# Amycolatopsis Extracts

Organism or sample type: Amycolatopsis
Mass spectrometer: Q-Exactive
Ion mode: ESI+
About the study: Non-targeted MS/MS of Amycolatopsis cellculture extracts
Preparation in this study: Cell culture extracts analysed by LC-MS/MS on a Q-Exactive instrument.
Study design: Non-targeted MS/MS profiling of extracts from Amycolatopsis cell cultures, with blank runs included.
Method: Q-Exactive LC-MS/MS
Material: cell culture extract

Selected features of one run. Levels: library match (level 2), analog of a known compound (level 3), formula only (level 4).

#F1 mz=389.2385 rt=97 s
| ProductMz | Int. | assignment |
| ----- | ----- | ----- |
| 371.2269 | 108 |  |
| 371.1884 | 108 |  |
| 323.1955 | 108 |  |
| 270.1814 | 100 | C13H24N3O3+ |
| 244.1181 | 149 | C11H18NO5+ |
| 227.1385 | 113 | C11H19N2O3+ |
| 219.1343 | 416 | C9H19N2O4+ |
| 201.1233 | 128 | C9H17N2O3+ |
| 173.1286 | 120 | C8H17N2O2+ |
| 171.1128 | 207 | C8H15N2O2+ |
| 159.1129 | 81 | C7H15N2O2+ |
| 143.1179 | 268 | C7H15N2O+ |
| 129.1022 | 93 | C6H13N2O+ |
| 86.0966 | 999 | C5H12N+ |
Annotation: Ion C17H33N4O6+, likely [M+H]+ of C17H32N4O6; structure open.

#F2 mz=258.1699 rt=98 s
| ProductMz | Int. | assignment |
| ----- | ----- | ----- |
| 258.1699 | 999 | precursor |
| 234.9528 | 104 |  |
| 228.1005 | 28 |  |
| 216.9496 | 31 |  |
| 213.1120 | 639 | C11H17O4+ (loss of C2H7N) |
| 195.1015 | 278 | C11H15O3+ (loss of C2H9NO) |
| 175.1194 | 47 |  |
| 167.1071 | 114 | C10H15O2+ (loss of C3H9NO2) |
| 143.1181 | 27 |  |
| 139.0754 | 81 | C8H11O2+ |
| 129.1018 | 28 |  |
| 102.0550 | 29 |  |
| 86.0966 | 172 |  |
| 83.0492 | 35 | C5H7O+ |
Annotation: Composition C13H24NO4+; not identified further.

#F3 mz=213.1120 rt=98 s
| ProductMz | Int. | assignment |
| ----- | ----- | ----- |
| 213.1118 | 579 | precursor |
| 195.1016 | 966 | C11H15O3+ (loss of H2O) |
| 169.1224 | 137 | C10H17O2+ (loss of CO2) |
| 167.1068 | 999 | C10H15O2+ (loss of CH2O2) |
| 157.0496 | 39 |  |
| 151.1119 | 50 | C10H15O+ (loss of CH2O3) |
| 149.0964 | 46 | C10H13O+ (loss of CH2O2 + H2O) |
| 139.1117 | 134 | C9H15O+ (loss of C2H2O3) |
| 139.0754 | 659 | C8H11O2+ (loss of C3H6O2) |
| 139.0390 | 260 | C7H7O3+ (loss of C4H10O) |
| 121.1013 | 53 | C9H13+ (loss of C2H4O4) |
| 111.0805 | 110 | C7H11O+ |
| 83.0493 | 383 | C5H7O+ |
| 83.0129 | 68 | C4H3O2+ |
Annotation: Composition C11H17O4+; not identified further. Co-elutes with F2, which gives this ion as a fragment: possibly formed in the source.

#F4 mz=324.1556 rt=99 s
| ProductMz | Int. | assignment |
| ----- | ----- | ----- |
| 324.1553 | 999 | precursor |
| 306.1443 | 206 | C15H20N3O4+ (loss of H2O) |
| 288.1338 | 32 |  |
| 270.1236 | 25 |  |
| 232.1080 | 43 | C12H14N3O2+ (loss of C3H8O3) |
| 202.0973 | 28 |  |
| 190.0975 | 928 | C10H12N3O+ |
| 174.1026 | 48 | C10H12N3+ |
| 172.0868 | 41 | C10H10N3+ |
| 99.0442 | 26 |  |
| 81.0337 | 103 | C5H5O+ |
Annotation: Ion C15H22N3O5+, likely [M+H]+ of C15H21N3O5; structure open.

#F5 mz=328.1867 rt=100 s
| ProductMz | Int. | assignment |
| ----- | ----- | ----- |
| 328.1867 | 125 | precursor |
| 215.1030 | 213 | C9H15N2O4+ |
| 213.1601 | 131 | C11H21N2O2+ |
| 213.1238 | 167 | C10H17N2O3+ |
| 195.1128 | 357 | C10H15N2O2+ |
| 185.1649 | 323 | C10H21N2O+ |
| 185.1287 | 147 | C9H17N2O2+ |
| 173.0922 | 560 | C7H13N2O3+ |
| 167.1180 | 210 | C9H15N2O+ |
| 139.1231 | 241 | C8H15N2+ |
| 128.1070 | 772 | C7H14NO+ |
| 116.0707 | 999 | C5H10NO2+ |
| 112.0758 | 256 | C6H10NO+ |
| 86.0966 | 423 | C5H12N+ |
Annotation: Ion C15H26N3O5+, likely [M+H]+ of C15H25N3O5; structure open.

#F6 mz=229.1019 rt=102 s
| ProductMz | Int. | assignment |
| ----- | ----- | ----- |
| 229.1023 | 336 | precursor |
| 211.1080 | 179 |  |
| 201.1240 | 23 |  |
| 183.1131 | 40 | C9H15N2O2+ (loss of CH2S) |
| 181.0973 | 999 | C9H13N2O2+ (loss of CH4S) |
| 167.1179 | 39 |  |
| 165.1025 | 77 | C9H13N2O+ (loss of CH4OS) |
| 153.1023 | 97 | C8H13N2O+ (loss of C2H4OS) |
| 126.0914 | 37 |  |
| 125.0710 | 206 | C6H9N2O+ |
| 117.0658 | 37 |  |
| 116.0707 | 59 | C5H10NO2+ |
| 86.0966 | 47 | C5H12N+ |
| 84.0809 | 17 |  |
Annotation: Ion C10H17N2O2S+, likely [M+H]+ of C10H16N2O2S; structure open. Likely class: Carboxylic acids and derivatives.
Structure candidates for C10H16N2O2S [M+H]+, most likely first: cyclo(methionylpropyl), CSCCC1NC(=O)C2CCCN2C1=O: 0.47 | other: 0.53

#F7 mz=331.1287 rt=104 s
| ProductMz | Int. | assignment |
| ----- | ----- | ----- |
| 331.1288 | 999 | precursor |
| 313.1179 | 6 |  |
| 271.1075 | 12 |  |
| 253.1555 | 7 |  |
| 241.0974 | 131 | C14H13N2O2+ (loss of C3H6O3) |
| 192.1378 | 5 |  |
| 188.1287 | 7 |  |
| 169.0761 | 370 | C11H9N2+ |
Annotation: Formula only (level 4): C17H18N2O5, [M+H]+.

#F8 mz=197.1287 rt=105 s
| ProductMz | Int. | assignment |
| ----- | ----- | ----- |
| 197.1286 | 999 | precursor |
| 179.1181 | 397 | C10H15N2O+ (loss of H2O) |
| 169.1336 | 59 | C9H17N2O+ (loss of CO) |
| 155.0534 | 26 |  |
| 154.0840 | 28 |  |
| 153.1022 | 53 | C8H13N2O+ (loss of C2H4O) |
| 151.0502 | 81 |  |
| 149.1074 | 94 | C9H13N2+ (loss of CH4O2) |
| 141.1387 | 19 | C8H17N2+ (loss of C2O2) |
| 140.0343 | 78 |  |
| 137.1074 | 122 | C8H13N2+ (loss of C2H4O2) |
| 137.0427 | 19 |  |
| 112.0393 | 21 | C5H6NO2+ (loss of C5H11N) |
| 80.0497 | 27 | C5H6N+ |
Annotation: Composition C10H17N2O2+; not identified further.

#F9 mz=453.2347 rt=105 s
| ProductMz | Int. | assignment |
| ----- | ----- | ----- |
| 453.2311 | 27 | precursor |
| 348.1924 | 43 | C18H26N3O4+ |
| 303.1706 | 36 |  |
| 244.1189 | 12 |  |
| 235.1078 | 447 | C12H15N2O3+ |
| 219.1343 | 258 | C9H19N2O4+ |
| 207.1128 | 351 | C11H15N2O2+ |
| 201.1235 | 26 |  |
| 185.1288 | 45 | C9H17N2O2+ |
| 162.0915 | 10 |  |
| 157.1335 | 67 | C8H17N2O+ |
| 136.0758 | 383 | C8H10NO+ |
| 91.0541 | 10 |  |
| 86.0966 | 999 | C5H12N+ |
Annotation: Ion C21H33N4O7+, likely [M+H]+ of C21H32N4O7; structure open.

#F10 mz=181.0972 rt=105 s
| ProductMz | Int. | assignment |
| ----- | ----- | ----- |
| 181.0973 | 999 | precursor |
| 163.1114 | 18 |  |
| 163.0868 | 218 | C9H11N2O+ (loss of H2O) |
| 136.0997 | 28 | C8H12N2+• |
| 135.1166 | 21 |  |
| 135.0917 | 160 | C8H11N2+ (loss of CH2O2) |
| 122.0836 | 16 |  |
| 116.0018 | 18 |  |
| 107.0856 | 60 | C8H11+ (loss of CH2N2O2) |
| 104.0307 | 37 |  |
| 97.9914 | 32 |  |
| 95.0493 | 56 | C6H7O+ (loss of C3H6N2O) |
| 95.0254 | 63 |  |
| 93.0701 | 20 | C7H9+ (loss of C2H4N2O2) |
Annotation: Composition C9H13N2O2+; not identified further.

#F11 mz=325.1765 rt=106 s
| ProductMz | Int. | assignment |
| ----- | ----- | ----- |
| 325.1768 | 999 | precursor |
| 307.1648 | 526 | C16H23N2O4+ (loss of H2O) |
| 281.1647 | 20 |  |
| 277.1548 | 17 |  |
| 247.1447 | 13 |  |
| 217.1345 | 30 | C13H17N2O+ |
| 212.1469 | 9 |  |
| 191.1181 | 50 | C11H15N2O+ |
| 187.1230 | 77 | C12H15N2+ |
| 175.1233 | 52 | C11H15N2+ |
| 173.1075 | 137 | C11H13N2+ |
| 166.0981 | 9 |  |
| 127.0392 | 9 |  |
| 126.0914 | 16 |  |
Annotation: Ion C16H25N2O5+, likely [M+H]+ of C16H24N2O5; structure open.

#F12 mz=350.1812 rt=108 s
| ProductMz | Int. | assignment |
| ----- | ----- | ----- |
| 276.1075 | 151 | C11H18NO7+ (loss of C4H10O) |
| 186.0762 | 275 | C8H12NO4+ |
| 168.0657 | 263 | C8H10NO3+ |
| 144.0656 | 204 | C6H10NO3+ |
| 138.0550 | 999 | C7H8NO2+ |
| 127.0392 | 11 |  |
| 126.0550 | 193 | C6H8NO2+ |
| 109.0284 | 22 |  |
| 98.0601 | 48 | C5H8NO+ |
| 97.0284 | 11 |  |
| 96.0445 | 32 |  |
| 84.0446 | 35 |  |
| 81.0336 | 10 |  |
Annotation: Ion C15H28NO8+, likely [M+H]+ of C15H27NO8; structure open. Likely class: Organooxygen compounds.

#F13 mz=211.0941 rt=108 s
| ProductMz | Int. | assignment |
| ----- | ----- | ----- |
| 211.0937 | 999 | precursor |
| 193.1336 | 34 |  |
| 193.1027 | 65 |  |
| 193.0833 | 353 | C9H14NaO3+ (loss of H2O) |
| 167.0680 | 57 | C7H12NaO3+ (loss of C2H4O) |
| 165.0905 | 34 |  |
| 152.1068 | 36 |  |
| 149.0943 | 148 | C8H14NaO+ (loss of CH2O3) |
| 149.0603 | 67 |  |
| 141.1018 | 33 |  |
| 125.0208 | 49 | C4H6NaO3+ (loss of C5H10O) |
| 123.0802 | 37 | C8H11O+ (loss of CH5NaO3) |
| 105.0334 | 61 | C7H5O+ |
| 97.0759 | 42 |  |
Annotation: Composition C9H16NaO4+; not identified further.

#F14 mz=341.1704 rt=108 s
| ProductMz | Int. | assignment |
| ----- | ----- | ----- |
| 341.1705 | 999 | precursor |
| 323.1612 | 158 | C16H23N2O5+ (loss of H2O) |
| 305.1489 | 559 | C16H21N2O4+ (loss of 2 H2O) |
| 295.1648 | 746 | C15H23N2O4+ (loss of CH2O2) |
| 209.1286 | 100 | C11H17N2O2+ |
| 207.0757 | 110 | C10H11N2O3+ |
| 198.1125 | 472 | C10H16NO3+ |
| 197.1284 | 720 | C10H17N2O2+ |
| 194.0927 | 121 |  |
| 190.0866 | 85 | C11H12NO2+ |
| 181.1329 | 146 | C10H17N2O+ |
| 180.1022 | 313 | C10H14NO2+ |
| 128.1072 | 85 | C7H14NO+ |
| 97.0285 | 104 | C5H5O2+ |
Annotation: Composition C16H25N2O6+; not identified further.
Structure candidates for C16H24N2O6 [M+H]+, most likely first: Miridesap, O=C(O)C1CCCN1C(=O)CCCCC(=O)N1CCCC1C(=O)O: 0.18 | other: 0.82

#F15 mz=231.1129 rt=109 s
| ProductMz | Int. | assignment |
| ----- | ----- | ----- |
| 231.1129 | 228 | precursor |
| 214.0863 | 327 | C13H12NO2+ (loss of NH3) |
| 188.0706 | 311 | C11H10NO2+ (loss of C2H5N) |
| 185.1075 | 22 | C12H13N2+ (loss of CH2O2) |
| 170.0965 | 23 | C12H12N+ (loss of CH3NO2) |
| 168.0808 | 184 | C12H10N+ (loss of CH5NO2) |
| 158.0965 | 999 | C11H12N+ (loss of C2H3NO2) |
| 157.0888 | 25 |  |
| 154.0652 | 63 | C11H8N+ (loss of C2H7NO2) |
| 146.0601 | 107 | C9H8NO+ (loss of C4H7NO) |
| 144.0808 | 62 | C10H10N+ (loss of C3H5NO2) |
| 143.0730 | 31 |  |
| 130.0652 | 153 | C9H8N+ indolylmethyl (quinolinium) |
| 86.0965 | 27 |  |
Annotation: [M+H]+ of Tetrahydroharman-3-carboxylic acid (C13H14N2O2); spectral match. CC1NC(C(=O)O)Cc2c1[nH]c1ccccc21

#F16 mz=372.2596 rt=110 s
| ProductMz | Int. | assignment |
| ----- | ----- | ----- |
| 372.2607 | 124 | precursor |
| 344.1490 | 129 |  |
| 331.0374 | 64 |  |
| 327.2009 | 999 | C14H31O8+ (loss of C2H7N) |
| 239.1484 | 76 | C10H23O6+ |
| 229.1548 | 28 |  |
| 221.1384 | 66 |  |
| 177.1121 | 292 | C8H17O4+ |
| 133.0860 | 886 | C6H13O3+ |
| 116.0708 | 52 |  |
| 103.0391 | 59 | C4H7O3+ |
| 89.0598 | 919 | C4H9O2+ |
| 86.0964 | 28 |  |
| 84.0807 | 31 |  |
Annotation: Ion C16H38NO8+, likely [M+NH4]+ of C16H34O8; structure open.
Structure candidates for C16H34O8 [M+NH4]+, most likely first: CCOCCOCCOCCOCCOCCOCCOCCO: 0.20 | other: 0.80

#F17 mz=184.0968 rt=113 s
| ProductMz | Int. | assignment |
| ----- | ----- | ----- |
| 184.0970 | 999 | precursor |
| 167.0703 | 95 | C9H11O3+ (loss of NH3) |
| 166.0854 | 69 |  |
| 156.1385 | 44 |  |
| 152.0707 | 860 | C8H10NO2+ (loss of CH4O) |
| 142.0867 | 90 | C7H12NO2+ (loss of C2H2O) |
| 139.0754 | 22 |  |
| 125.0598 | 179 | C7H9O2+ (loss of C2H5NO) |
| 124.1122 | 42 |  |
| 124.0760 | 80 | C7H10NO+ (loss of C2H4O2) |
| 114.9663 | 40 |  |
| 113.9636 | 53 |  |
| 110.0601 | 491 | C6H8NO+ (loss of C3H6O2) |
| 83.0493 | 58 | C5H7O+ |
Annotation: Ion C9H14NO3+, likely [M+H]+ of C9H13NO3; structure open.

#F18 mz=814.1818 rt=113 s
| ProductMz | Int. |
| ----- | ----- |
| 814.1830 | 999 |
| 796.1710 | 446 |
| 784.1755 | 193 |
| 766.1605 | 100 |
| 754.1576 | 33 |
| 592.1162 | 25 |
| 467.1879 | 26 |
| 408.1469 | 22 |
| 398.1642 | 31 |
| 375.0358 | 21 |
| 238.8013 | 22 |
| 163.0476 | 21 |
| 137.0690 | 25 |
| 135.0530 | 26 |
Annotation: Unknown.

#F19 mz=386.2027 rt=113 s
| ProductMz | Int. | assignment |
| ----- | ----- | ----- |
| 322.1734 | 93 |  |
| 241.0710 | 34 |  |
| 163.0602 | 999 | C6H11O5+ |
| 150.0759 | 35 |  |
| 145.0497 | 457 | C6H9O4+ |
| 133.0495 | 67 | C5H9O4+ |
| 132.0655 | 26 |  |
| 127.0391 | 205 | C6H7O3+ |
| 115.0391 | 71 | C5H7O3+ |
| 109.0284 | 22 |  |
| 97.0285 | 56 | C5H5O2+ |
| 91.0391 | 52 | C3H7O3+ |
| 87.0441 | 17 |  |
| 85.0286 | 468 | C4H5O2+ |
Annotation: Ion C15H32NO10+, likely [M+NH4]+ of C15H28O10; structure open.
Structure candidates for C15H28O10 [M+NH4]+, most likely first: CCCCOC1OC(COC2OCC(O)C(O)C2O)C(O)C(O)C1O (in silico): 0.07 | CCC(C)OC1OC(COC2OCC(O)C(O)C2O)C(O)C(O)C1O (in silico): 0.05 | CC(C)COC1OC(COC2OCC(O)C(O)C2O)C(O)C(O)C1O (in silico): 0.04 | other: 0.84

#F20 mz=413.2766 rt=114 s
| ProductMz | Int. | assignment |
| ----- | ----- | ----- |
| 296.1599 | 36 |  |
| 227.1758 | 13 |  |
| 215.1393 | 999 | C10H19N2O3+ |
| 199.1805 | 74 | C11H23N2O+ |
| 199.1432 | 27 |  |
| 195.1504 | 10 |  |
| 187.1078 | 747 | C8H15N2O3+ |
| 171.1491 | 124 | C9H19N2O+ |
| 169.1335 | 28 |  |
| 144.0439 | 12 |  |
| 118.0864 | 42 | C5H12NO2+ |
| 86.0966 | 185 | C5H12N+ |
Annotation: Ion C20H37N4O5+, likely [M+H]+ of C20H36N4O5; structure open.

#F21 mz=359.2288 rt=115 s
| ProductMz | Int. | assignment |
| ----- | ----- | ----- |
| 314.2068 | 94 | C15H28N3O4+ (loss of CH3NO) |
| 242.1499 | 141 | C11H20N3O3+ |
| 231.1703 | 223 | C11H23N2O3+ |
| 228.1344 | 181 | C10H18N3O3+ |
| 201.1233 | 132 | C9H17N2O3+ |
| 197.1296 | 91 | C10H17N2O2+ |
| 189.1234 | 68 | C8H17N2O3+ |
| 183.1129 | 97 | C9H15N2O2+ |
| 171.1129 | 97 | C8H15N2O2+ |
| 143.1180 | 152 | C7H15N2O+ |
| 132.1020 | 60 | C6H14NO2+ |
| 129.0659 | 107 | C5H9N2O2+ |
| 101.0710 | 88 | C4H9N2O+ |
| 86.0966 | 999 | C5H12N+ |
Annotation: Ion C16H31N4O5+, likely [M+H]+ of C16H30N4O5; structure open.

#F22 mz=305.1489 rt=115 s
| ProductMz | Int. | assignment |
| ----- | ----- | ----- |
| 305.1490 | 446 | precursor |
| 287.1383 | 36 |  |
| 259.1438 | 89 | C15H19N2O2+ (loss of CH2O2) |
| 231.0766 | 37 |  |
| 230.0811 | 14 |  |
| 208.0969 | 145 | C11H14NO3+ (loss of C5H7NO) |
| 162.0915 | 51 | C10H12NO+ |
| 146.0963 | 22 |  |
| 146.0602 | 16 |  |
| 144.0809 | 17 |  |
| 112.0757 | 999 | C6H10NO+ |
| 84.0809 | 137 | C5H10N+ |
Annotation: Ion C16H21N2O4+, likely [M+H]+ of C16H20N2O4; structure open.
Structure candidates for C16H20N2O4 [M+H]+, most likely first: CC(=O)N1CCCC1C(=O)NC(Cc1ccccc1)C(=O)O: 0.23 | CC(=O)NC(Cc1ccccc1)C(=O)N1CCCC1C(=O)O: 0.04 | other: 0.73

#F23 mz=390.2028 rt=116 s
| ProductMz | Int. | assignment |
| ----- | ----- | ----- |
| 390.2029 | 583 | precursor |
| 373.1761 | 999 | C20H25N2O5+ (loss of NH3) |
| 239.1181 | 474 | C15H15N2O+ |
| 231.1333 | 20 |  |
| 220.1358 | 23 |  |
| 219.1334 | 17 |  |
| 211.1233 | 122 | C14H15N2+ |
| 144.1199 | 18 |  |
| 143.1180 | 29 |  |
| 87.0987 | 55 |  |
| 86.0954 | 166 |  |
Annotation: Ion formula probably C20H28N3O5+.

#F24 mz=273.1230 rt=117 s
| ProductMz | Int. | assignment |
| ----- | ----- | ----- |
| 273.1232 | 999 | precursor |
| 255.1128 | 446 | C15H15N2O2+ (loss of H2O) |
| 237.1024 | 48 | C15H13N2O+ (loss of 2 H2O) |
| 227.1181 | 42 | C14H15N2O+ (loss of CH2O2) |
| 225.1025 | 18 | C14H13N2O+ (loss of CH4O2) |
| 209.1073 | 27 | C14H13N2+ (loss of CH2O2 + H2O) |
| 199.0868 | 18 | C12H11N2O+ (loss of C3H6O2) |
| 198.0787 | 51 | C12H10N2O+• |
| 195.0917 | 35 | C13H11N2+ (loss of C2H6O3) |
| 182.0829 | 18 |  |
| 174.0789 | 169 | C10H10N2O+• |
| 105.0700 | 31 | C8H9+ |
| 101.0598 | 16 |  |
| 86.0965 | 13 |  |
Annotation: Ion C15H17N2O3+, likely [M+H]+ of C15H16N2O3; structure open.

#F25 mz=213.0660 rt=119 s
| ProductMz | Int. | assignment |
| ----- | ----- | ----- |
| 213.0659 | 999 | precursor |
| 195.1017 | 27 |  |
| 195.0669 | 12 |  |
| 185.0710 | 666 | C11H9N2O+ (loss of CO) |
| 177.0911 | 14 |  |
| 167.1068 | 20 |  |
| 149.0962 | 39 |  |
| 140.0496 | 11 |  |
| 139.0390 | 19 |  |
| 135.0806 | 17 |  |
| 121.1014 | 18 |  |
| 107.0856 | 39 |  |
| 105.0699 | 137 |  |
| 83.0130 | 12 |  |
Annotation: Ion C12H9N2O2+, likely [M+H]+ of C12H8N2O2; structure open.
Structure candidates for C12H8N2O2 [M+H]+, most likely first: 9H-pyrido[3,4-b]indole-3-carboxylic acid, O=C(O)c1cc2c(cn1)[nH]c1ccccc12: 0.30 | 9H-Pyrido[3,4-b]indole-1-carboxylic acid, O=C(O)c1nccc2c1[nH]c1ccccc12: 0.05 | other: 0.65

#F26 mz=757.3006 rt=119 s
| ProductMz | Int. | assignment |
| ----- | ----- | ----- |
| 550.2464 | 429 |  |
| 420.1726 | 962 |  |
| 364.1141 | 399 |  |
| 277.0811 | 379 | C13H13N2O5+ |
| 246.1084 | 524 | C9H16N3O5+ |
| 208.0601 | 999 | C10H10NO4+ |
| 180.0654 | 527 | C9H10NO3+ |
| 175.0714 | 459 | C6H11N2O4+ |
| 157.0609 | 396 | C6H9N2O3+ |
| 147.0764 | 376 | C5H11N2O3+ |
| 131.0815 | 825 | C5H11N2O2+ |
| 121.0284 | 740 | C7H5O2+ |
| 113.0709 | 491 | C5H9N2O+ |
| 86.0601 | 360 | C4H8NO+ |
Annotation: Ion C30H45N8O15+, likely [M+H]+ of C30H44N8O15; structure open.

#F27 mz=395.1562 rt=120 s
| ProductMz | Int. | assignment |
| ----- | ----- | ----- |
| 378.1298 | 880 | C17H20N3O7+ (loss of NH3) |
| 352.1505 | 435 | C16H22N3O6+ (loss of HNCO) |
| 335.1235 | 999 | C16H19N2O6+ (loss of CH4N2O) |
| 291.1334 | 658 | C15H19N2O4+ |
| 247.1440 | 153 | C14H19N2O2+ |
| 219.0766 | 307 | C11H11N2O3+ |
| 218.0925 | 132 | C11H12N3O2+ |
| 217.0974 | 197 | C12H13N2O2+ |
| 189.1023 | 151 | C11H13N2O+ |
| 185.1074 | 155 | C12H13N2+ |
| 175.0866 | 480 | C10H11N2O+ |
| 173.1074 | 384 | C11H13N2+ |
| 159.0918 | 323 | C10H11N2+ |
| 147.0917 | 574 | C9H11N2+ |
Annotation: Composition C17H23N4O7+; not identified further.

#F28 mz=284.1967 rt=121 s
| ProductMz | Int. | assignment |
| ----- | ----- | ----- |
| 284.1962 | 824 | precursor |
| 266.1856 | 26 |  |
| 242.1864 | 601 | C12H24N3O2+ (loss of C2H2O) |
| 225.1600 | 999 | C12H21N2O2+ (loss of C2H5NO) |
| 224.1761 | 36 |  |
| 210.0741 | 26 |  |
| 197.1649 | 108 | C11H21N2O+ (loss of C3H5NO2) |
| 169.0974 | 54 | C8H13N2O2+ |
| 141.1022 | 79 | C7H13N2O+ |
| 126.0914 | 62 | C7H12NO+ |
| 113.0345 | 24 |  |
| 112.0756 | 35 |  |
| 86.0966 | 59 | C5H12N+ |
| 84.0809 | 91 | C5H10N+ |
Annotation: Ion C14H26N3O3+, likely [M+H]+ of C14H25N3O3; structure open.
Structure candidates for C14H25N3O3 [M+H]+, most likely first: CC(=O)NCCCCC1NC(=O)C(CC(C)C)NC1=O (in silico): 0.13 | other: 0.87

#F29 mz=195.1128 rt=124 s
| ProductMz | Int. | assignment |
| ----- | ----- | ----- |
| 195.1128 | 877 | precursor |
| 177.1023 | 562 | C10H13N2O+ (loss of H2O) |
| 149.1074 | 999 | C9H13N2+ (loss of CH2O2) |
| 136.0994 | 20 |  |
| 135.0914 | 11 |  |
| 123.0917 | 223 | C7H11N2+ (loss of C3H4O2) |
| 122.0837 | 15 |  |
Annotation: Composition C10H15N2O2+; not identified further.

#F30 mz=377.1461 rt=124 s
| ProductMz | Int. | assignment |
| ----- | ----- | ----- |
| 377.1454 | 999 | precursor |
| 359.1355 | 51 | C17H19N4O5+ (loss of H2O) |
| 323.1963 | 158 |  |
| 313.1068 | 84 |  |
| 244.0953 | 65 |  |
| 243.0877 | 822 | C12H11N4O2+ |
| 216.0772 | 45 | C11H10N3O2+ |
| 200.1284 | 42 |  |
| 172.0869 | 59 | C10H10N3+ |
| 166.1226 | 28 |  |
| 164.1073 | 58 |  |
| 99.0441 | 48 | C5H7O2+ |
| 86.0965 | 36 |  |
| 81.0338 | 32 | C5H5O+ |
Annotation: Level 3: C17H20N4O6 | [M+H]+ | Riboflavin or isomer | Cc1cc2nc3c(=O)[nH]c(=O)nc-3n(CC(O)C(O)C(O)CO)c2cc1C

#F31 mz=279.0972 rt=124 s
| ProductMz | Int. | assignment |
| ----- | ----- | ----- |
| 233.0923 | 89 | C12H13N2O3+ (loss of CH2O2) |
| 202.0499 | 121 | C11H8NO3+ (loss of C2H7NO2) |
| 192.0655 | 272 | C10H10NO3+ (loss of C3H5NO2) |
| 175.1231 | 110 |  |
| 174.0551 | 999 | C10H8NO2+ |
| 158.0449 | 293 | C6H8NO4+ |
| 150.0550 | 92 | C8H8NO2+ |
| 148.1121 | 91 | C10H14N+ |
| 146.0601 | 886 | C9H8NO+ |
| 130.0499 | 150 | C5H8NO3+ |
| 120.0808 | 387 | C8H10N+ |
| 120.0444 | 84 | C7H6NO+ |
| 94.0652 | 355 | C6H8N+ |
| 88.0394 | 272 | C3H6NO2+ |
Annotation: Ion C13H15N2O5+, likely [M+H]+ of C13H14N2O5; structure open.
Structure candidates for C13H14N2O5 [M+H]+, most likely first: CC(=O)C(=O)NC(CC(=O)c1ccccc1N)C(=O)O: 0.11 | other: 0.89

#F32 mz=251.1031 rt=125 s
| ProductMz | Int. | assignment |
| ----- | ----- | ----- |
| 251.1001 | 58 | precursor |
| 233.0932 | 92 | C12H13N2O3+ (loss of H2O) |
| 209.0921 | 79 | C10H13N2O3+ (loss of C2H2O) |
| 192.0655 | 338 | C10H10NO3+ (*C(CC(=O)c1ccccc1N)C(=O)O) |
| 174.0551 | 721 | C10H8NO2+ (loss of C2H7NO2) |
| 163.0866 | 78 | C9H11N2O+ (loss of C3H4O3) |
| 158.0449 | 400 | C6H8NO4+ (*C(=O)CC(NC(C)=O)C(=O)O) |
| 150.0553 | 97 | C8H8NO2+ |
| 146.0601 | 999 | C9H8NO+ |
| 136.0757 | 77 | C8H10NO+ (*CC(=O)c1ccccc1N) |
| 130.0500 | 197 | C5H8NO3+ (*CC(NC(C)=O)C(=O)O) |
| 120.0444 | 107 | C7H6NO+ (*C(=O)c1ccccc1N) |
| 94.0652 | 456 | C6H8N+ (*c1ccccc1N) |
| 88.0394 | 496 | C3H6NO2+ |
Annotation: Level 2: C12H14N2O4 | [M+H]+ | C(C(=O)c1ccccc1N)C(NC(C)=O)C(=O)O

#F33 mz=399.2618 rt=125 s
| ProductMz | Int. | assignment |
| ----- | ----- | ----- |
| 399.2613 | 144 | precursor |
| 328.2229 | 100 | C16H30N3O4+ (loss of C3H5NO) |
| 268.1652 | 147 | C13H22N3O3+ |
| 268.1290 | 219 | C12H18N3O4+ |
| 231.1706 | 89 | C11H23N2O3+ |
| 229.1548 | 999 | C11H21N2O3+ |
| 215.1393 | 99 | C10H19N2O3+ |
| 197.1285 | 122 | C10H17N2O2+ |
| 171.1130 | 32 |  |
| 169.1336 | 163 | C9H17N2O+ |
| 169.0973 | 412 | C8H13N2O2+ |
| 143.1180 | 111 | C7H15N2O+ |
| 141.1022 | 310 | C7H13N2O+ |
| 126.0913 | 42 | C7H12NO+ |
Annotation: Ion C19H35N4O5+, likely [M+H]+ of C19H34N4O5; structure open.
